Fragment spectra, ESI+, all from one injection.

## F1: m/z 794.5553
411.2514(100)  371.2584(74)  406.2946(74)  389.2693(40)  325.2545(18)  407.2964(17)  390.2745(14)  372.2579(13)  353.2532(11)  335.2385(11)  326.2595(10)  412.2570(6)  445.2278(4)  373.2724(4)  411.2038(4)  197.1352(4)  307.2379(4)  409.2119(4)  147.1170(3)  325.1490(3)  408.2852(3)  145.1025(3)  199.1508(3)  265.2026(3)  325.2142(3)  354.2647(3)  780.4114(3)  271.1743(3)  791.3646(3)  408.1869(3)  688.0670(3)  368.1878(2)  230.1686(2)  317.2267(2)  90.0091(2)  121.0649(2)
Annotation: Ion formula C48H76NO8+; adduct and structure open. Another ion of the same compound would help confirm this. Confidence 0.90. It comes off at 308 s.
Annotated peaks: 353.2532: C17H37O7+ | 371.2584: C24H35O3+ | 373.2724: C24H37O3+ | 389.2693: C24H37O4+ | 406.2946: C24H40NO4+ | 411.2514: C26H35O4+

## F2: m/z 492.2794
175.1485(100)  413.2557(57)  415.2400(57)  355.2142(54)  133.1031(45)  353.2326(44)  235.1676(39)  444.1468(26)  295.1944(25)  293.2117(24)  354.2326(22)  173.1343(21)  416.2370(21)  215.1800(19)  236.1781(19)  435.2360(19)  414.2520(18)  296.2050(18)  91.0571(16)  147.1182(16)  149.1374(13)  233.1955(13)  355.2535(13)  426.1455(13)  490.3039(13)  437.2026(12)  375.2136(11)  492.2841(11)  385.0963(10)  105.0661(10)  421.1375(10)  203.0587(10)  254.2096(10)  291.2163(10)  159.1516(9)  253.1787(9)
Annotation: Ion formula C23H42NO10+; adduct and structure open. Confidence 0.94. It comes off at 320 s.
Annotated peaks: 175.1485: C13H19+ | 215.1800: C16H23+ | 235.1676: C15H23O2+ | 236.1781: C15H24O2+• | 253.1787: C15H25O3+ | 254.2096: C15H28NO2+ | 291.2163: C15H31O5+ | 293.2117: C18H29O3+ | 296.2050: C13H30NO6+ | 353.2326: C20H33O5+ | 355.2142: C22H29NO3+• | 375.2136: C22H31O5+ | 416.2370: C21H36O8+• | 492.2841: precursor

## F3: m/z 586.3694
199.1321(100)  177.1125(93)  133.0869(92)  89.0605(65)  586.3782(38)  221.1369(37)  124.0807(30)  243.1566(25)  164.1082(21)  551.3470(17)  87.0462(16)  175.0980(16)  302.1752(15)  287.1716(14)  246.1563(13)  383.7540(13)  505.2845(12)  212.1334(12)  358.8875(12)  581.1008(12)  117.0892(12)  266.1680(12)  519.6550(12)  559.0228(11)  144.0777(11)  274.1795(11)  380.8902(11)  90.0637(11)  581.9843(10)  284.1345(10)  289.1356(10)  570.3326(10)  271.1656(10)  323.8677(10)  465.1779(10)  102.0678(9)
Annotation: Not annotated. It comes off at 245 s.

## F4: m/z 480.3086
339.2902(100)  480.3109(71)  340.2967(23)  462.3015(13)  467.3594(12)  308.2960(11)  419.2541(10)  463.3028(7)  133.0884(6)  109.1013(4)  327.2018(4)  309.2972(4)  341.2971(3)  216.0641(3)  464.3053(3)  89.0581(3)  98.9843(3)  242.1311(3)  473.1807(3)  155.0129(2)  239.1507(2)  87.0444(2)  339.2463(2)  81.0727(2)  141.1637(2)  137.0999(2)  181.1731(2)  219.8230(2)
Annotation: [M+H]+ of LPE 18:1, C23H46NO7P (rule-based lipid annotation). The chain is known only by its carbons and double bonds. It comes off at 355 s.
Annotated peaks: 109.1013: C8H13+ | 308.2960: C20H38NO+ | 339.2902: C21H39O3+ | 419.2541: C21H40O6P+ (loss of C2H7NO) | 480.3109: precursor

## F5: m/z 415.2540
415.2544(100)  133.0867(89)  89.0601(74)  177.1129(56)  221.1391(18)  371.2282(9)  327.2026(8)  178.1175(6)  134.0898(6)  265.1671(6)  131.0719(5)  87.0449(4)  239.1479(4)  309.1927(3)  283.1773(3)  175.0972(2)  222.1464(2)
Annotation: [M+H]+, C18H38O10, OCCOCCOCCOCCOCCOCCOCCOCCOCCO, Nonaethylene glycol [level 2]. It comes off at 157 s.
Annotated peaks: 87.0449: C4H7O2+ | 89.0601: C4H9O2+ (*CCOCCO) | 175.0972: C8H15O4+ | 177.1129: C8H17O4+ (*CCOCCOCCOCCO) | 221.1391: C10H21O5+ (*CCOCCOCCOCCOCCO) | 239.1479: C10H23O6+ (*OCCOCCOCCOCCOCCO) | 327.2026: C14H31O8+ (*OCCOCCOCCOCCOCCOCCOCCO) | 371.2282: C16H35O9+ (loss of C2H4O) | 415.2544: precursor

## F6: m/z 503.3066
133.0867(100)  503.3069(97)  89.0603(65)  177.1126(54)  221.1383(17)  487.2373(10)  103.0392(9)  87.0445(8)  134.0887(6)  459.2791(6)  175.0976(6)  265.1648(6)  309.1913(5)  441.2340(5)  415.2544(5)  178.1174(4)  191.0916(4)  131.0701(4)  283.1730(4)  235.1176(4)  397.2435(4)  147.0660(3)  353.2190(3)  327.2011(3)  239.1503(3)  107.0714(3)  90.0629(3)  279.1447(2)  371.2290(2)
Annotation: C22H46O12, [M+H]+: undecaethylene glycol or an isomer (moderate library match). OCCOCCOCCOCCOCCOCCOCCOCCOCCOCCOCCO. Compound class: Organooxygen compounds. It comes off at 167 s.
Annotated peaks: 87.0445: C4H7O2+ | 89.0603: C4H9O2+ | 131.0701: C6H11O3+ | 177.1126: C8H17O4+ | 221.1383: C10H21O5+ | 265.1648: C12H25O6+ | 283.1730: C12H27O7+ | 327.2011: C14H31O8+ | 503.3069: precursor

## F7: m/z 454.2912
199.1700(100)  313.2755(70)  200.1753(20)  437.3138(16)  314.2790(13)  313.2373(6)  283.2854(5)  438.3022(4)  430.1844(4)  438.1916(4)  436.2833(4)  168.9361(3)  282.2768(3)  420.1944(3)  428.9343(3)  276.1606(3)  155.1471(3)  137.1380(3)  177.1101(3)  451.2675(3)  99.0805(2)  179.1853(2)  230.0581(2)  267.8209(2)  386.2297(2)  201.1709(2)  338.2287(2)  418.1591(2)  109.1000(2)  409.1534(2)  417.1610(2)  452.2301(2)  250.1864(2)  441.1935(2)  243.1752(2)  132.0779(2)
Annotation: Level 3: LPE 16:0 | C21H44NO7P | [M+H]+. It comes off at 340 s.
Annotated peaks: 199.1700: C12H23O2+ | 313.2373: C18H33O4+

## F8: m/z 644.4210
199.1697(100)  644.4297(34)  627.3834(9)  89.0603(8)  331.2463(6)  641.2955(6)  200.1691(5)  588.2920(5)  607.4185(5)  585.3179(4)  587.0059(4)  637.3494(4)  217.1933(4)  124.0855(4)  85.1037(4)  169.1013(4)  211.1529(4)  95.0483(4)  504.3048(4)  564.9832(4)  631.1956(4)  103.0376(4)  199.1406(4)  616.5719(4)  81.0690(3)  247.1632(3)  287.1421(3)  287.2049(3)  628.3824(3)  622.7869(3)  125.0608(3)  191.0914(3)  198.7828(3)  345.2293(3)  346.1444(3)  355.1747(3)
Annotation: Ion formula C30H62NO13+; adduct and structure open. Confidence 0.90. It comes off at 338 s.
Candidates for C30H58O13 [M+NH4]+, with the chance of each: 0.14 CCCCCCCCCC(=O)OCCOCCOCCOCCOCCOCCOCCOCCOCCOCC(=O)O | 0.86 not listed
Annotated peaks: 89.0603: C4H9O2+ | 199.1697: C12H23O2+ | 331.2463: C18H35O5+

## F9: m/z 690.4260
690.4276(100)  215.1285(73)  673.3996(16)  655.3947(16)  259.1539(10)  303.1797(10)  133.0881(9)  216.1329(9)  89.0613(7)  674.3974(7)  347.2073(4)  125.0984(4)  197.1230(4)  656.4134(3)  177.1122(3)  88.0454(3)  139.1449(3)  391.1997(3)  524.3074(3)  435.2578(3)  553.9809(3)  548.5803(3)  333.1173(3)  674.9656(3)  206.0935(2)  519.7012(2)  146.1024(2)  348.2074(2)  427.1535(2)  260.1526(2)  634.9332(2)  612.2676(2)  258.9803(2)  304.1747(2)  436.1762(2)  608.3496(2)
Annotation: Ion C31H64NO15+, likely [M+NH4]+ of C31H60O15; structure open. Confidence 0.91. It comes off at 237 s.
Candidates for C31H60O15 [M+NH4]+, with the chance of each: 0.19 O=C(O)CCCCCCCC(=O)OCCOCCOCCOCCOCCOCCOCCOCCOCCOCCOCCO (in silico) | 0.81 not listed
Annotated peaks: 177.1122: C8H17O4+ | 215.1285: C11H19O4+ | 259.1539: C13H23O5+ | 303.1797: C15H27O6+ | 347.2073: C17H31O7+ | 673.3996: C31H61O15+ (loss of NH3) | 674.3974: C30H60NO15+ (loss of CH4) | 690.4276: precursor

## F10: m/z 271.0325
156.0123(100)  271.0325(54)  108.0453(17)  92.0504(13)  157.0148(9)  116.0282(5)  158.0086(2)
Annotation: Level 2: sulfamethizole | C9H10N4O2S2 | [M+H]+ | Cc1nnc(NS(=O)(=O)c2ccc(N)cc2)s1. Compound class: Benzene and substituted derivatives. It comes off at 150 s.
Annotated peaks: 116.0282: C3H6N3S+ | 158.0086: C6H8NS2+ | 271.0325: precursor

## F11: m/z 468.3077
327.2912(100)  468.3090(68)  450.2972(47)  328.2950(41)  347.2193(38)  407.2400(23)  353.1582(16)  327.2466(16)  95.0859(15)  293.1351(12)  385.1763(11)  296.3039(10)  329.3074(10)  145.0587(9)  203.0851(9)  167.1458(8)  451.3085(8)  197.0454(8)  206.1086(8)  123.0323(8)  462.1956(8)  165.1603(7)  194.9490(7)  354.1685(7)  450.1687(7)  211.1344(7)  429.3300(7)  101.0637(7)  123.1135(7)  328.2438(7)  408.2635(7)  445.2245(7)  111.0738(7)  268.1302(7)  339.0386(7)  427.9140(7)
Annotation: [M+H]+ of LPE 17:0, C22H46NO7P (rule-based lipid annotation). Branching and the place of the chain on the backbone are not determined. It comes off at 363 s.
Annotated peaks: 95.0859: C7H11+ | 268.1302: C10H23NO5P+ | 354.1685: C14H29NO7P+ | 450.2972: C22H45NO6P+ (loss of H2O) | 468.3090: precursor

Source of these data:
Sample origin: Homo sapiens
Mass spectrometer: maXis
Study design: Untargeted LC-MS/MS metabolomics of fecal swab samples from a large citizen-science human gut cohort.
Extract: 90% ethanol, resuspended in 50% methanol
Material: feces
Project: AmericanGut3K dataset
Keywords: Fecal
MassIVE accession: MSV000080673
